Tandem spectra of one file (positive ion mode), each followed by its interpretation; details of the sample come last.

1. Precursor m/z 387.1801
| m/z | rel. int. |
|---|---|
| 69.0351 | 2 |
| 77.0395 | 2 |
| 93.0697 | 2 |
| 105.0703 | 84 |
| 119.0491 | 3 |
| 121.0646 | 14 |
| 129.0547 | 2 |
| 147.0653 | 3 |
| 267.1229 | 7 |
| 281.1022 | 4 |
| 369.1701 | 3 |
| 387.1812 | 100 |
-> Composition C22H27O6+; not identified further. Confidence 0.99. Eluted at 37 s.

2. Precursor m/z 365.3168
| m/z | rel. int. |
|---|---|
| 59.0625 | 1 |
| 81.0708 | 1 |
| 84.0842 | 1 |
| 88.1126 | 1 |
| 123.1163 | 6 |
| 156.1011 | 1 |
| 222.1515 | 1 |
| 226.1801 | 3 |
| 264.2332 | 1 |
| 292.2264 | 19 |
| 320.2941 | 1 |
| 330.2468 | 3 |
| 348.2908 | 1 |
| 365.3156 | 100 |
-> Likely formula C22H40N2O2 ([M+H]+, ion C22H41N2O2+). Confidence 0.96. Eluted at 48 s.
Candidates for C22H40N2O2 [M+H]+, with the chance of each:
  CCC(C)(CC)C1C(=O)N(C2CC(C)(C)NC(C)(C)C2)C(=O)C1C(C)C (0.06)
  CCCCCCCCCC1CC(=O)N(C2CC(C)(C)NC(C)(C)C2)C1=O (in silico) (0.04)
  none of these (0.90)

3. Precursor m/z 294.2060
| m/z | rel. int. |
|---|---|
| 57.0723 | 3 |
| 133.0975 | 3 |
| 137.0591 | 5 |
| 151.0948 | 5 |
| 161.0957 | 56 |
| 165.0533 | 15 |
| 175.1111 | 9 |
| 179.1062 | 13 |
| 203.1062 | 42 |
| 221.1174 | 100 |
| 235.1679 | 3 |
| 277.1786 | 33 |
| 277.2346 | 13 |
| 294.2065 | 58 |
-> Composition C17H28NO3+; not identified further. Confidence 1.00. Eluted at 55 s.

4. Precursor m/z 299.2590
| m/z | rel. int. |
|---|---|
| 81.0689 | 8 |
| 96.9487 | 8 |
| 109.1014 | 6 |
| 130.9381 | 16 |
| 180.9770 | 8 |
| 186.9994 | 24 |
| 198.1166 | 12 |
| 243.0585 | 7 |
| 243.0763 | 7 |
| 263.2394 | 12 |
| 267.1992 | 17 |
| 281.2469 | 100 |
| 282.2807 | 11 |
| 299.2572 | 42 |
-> Likely formula C18H34O3 ([M+H]+, ion C18H35O3+). Confidence 0.93. Eluted at 62 s.
Candidates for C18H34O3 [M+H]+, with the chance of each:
  FA 18:1+1O, CCCCCCCCC1OC1CCCCCCCC(=O)O (0.28)
  4-Oxooctadecanoic acid, CCCCCCCCCCCCCCC(=O)CCC(=O)O (0.06)
  12-Oxooctadecanoic acid, CCCCCCC(=O)CCCCCCCCCCC(=O)O (0.03)
  10-Oxooctadecanoic acid, CCCCCCCCC(=O)CCCCCCCCC(=O)O (0.03)
  none of these (0.60)

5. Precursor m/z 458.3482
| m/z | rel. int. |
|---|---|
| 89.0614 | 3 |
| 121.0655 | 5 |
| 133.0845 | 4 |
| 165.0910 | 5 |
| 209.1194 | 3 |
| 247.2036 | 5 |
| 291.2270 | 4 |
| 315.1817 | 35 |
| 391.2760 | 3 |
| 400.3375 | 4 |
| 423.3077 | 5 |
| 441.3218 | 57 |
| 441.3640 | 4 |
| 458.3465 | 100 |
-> Likely formula C25H44O6 ([M+NH4]+, ion C25H48NO6+). Likely class: Benzene and substituted derivatives. Confidence 0.95. Eluted at 88 s.
Candidates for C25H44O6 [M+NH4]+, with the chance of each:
  CCCCCCC(C)(C)c1ccc(OCCOCCOCCOCCOCCO)cc1 (0.50)
  CCCCCCCCCc1ccc(OCCOCCOCCOCCOCCO)cc1 (0.06)
  CCC(C)CCC(CC)c1ccc(OCCOCCOCCOCCOCCO)cc1 (0.04)
  CCCCCC(C)(CC)c1ccc(OCCOCCOCCOCCOCCO)cc1 (0.04)
  none of these (0.36)

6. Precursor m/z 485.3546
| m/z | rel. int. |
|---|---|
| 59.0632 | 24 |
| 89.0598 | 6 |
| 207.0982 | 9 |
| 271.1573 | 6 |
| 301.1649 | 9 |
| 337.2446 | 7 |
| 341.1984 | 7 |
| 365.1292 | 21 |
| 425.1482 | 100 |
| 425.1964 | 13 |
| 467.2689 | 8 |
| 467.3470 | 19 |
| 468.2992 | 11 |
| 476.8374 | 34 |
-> Unassigned. Eluted at 88 s.

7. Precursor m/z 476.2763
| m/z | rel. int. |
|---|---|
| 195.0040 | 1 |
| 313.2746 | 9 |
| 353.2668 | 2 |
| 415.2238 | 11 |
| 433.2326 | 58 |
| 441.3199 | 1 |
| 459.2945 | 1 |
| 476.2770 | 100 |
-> LPE 16:0, C21H44NO7P, [M+Na]+ (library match). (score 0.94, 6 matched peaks). Eluted at 98 s.

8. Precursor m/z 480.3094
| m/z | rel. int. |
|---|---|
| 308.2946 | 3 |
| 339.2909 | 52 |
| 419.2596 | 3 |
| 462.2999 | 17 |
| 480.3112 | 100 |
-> Lipid: LPE 18:1 (C23H46NO7P, [M+H]+). Eluted at 116 s.

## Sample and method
Sample origin: Mus musculus
This injection: treatment: palmitate + oleate; method: QTOF positive mode; material: macrophages; genotype: RAGE knockout
Project: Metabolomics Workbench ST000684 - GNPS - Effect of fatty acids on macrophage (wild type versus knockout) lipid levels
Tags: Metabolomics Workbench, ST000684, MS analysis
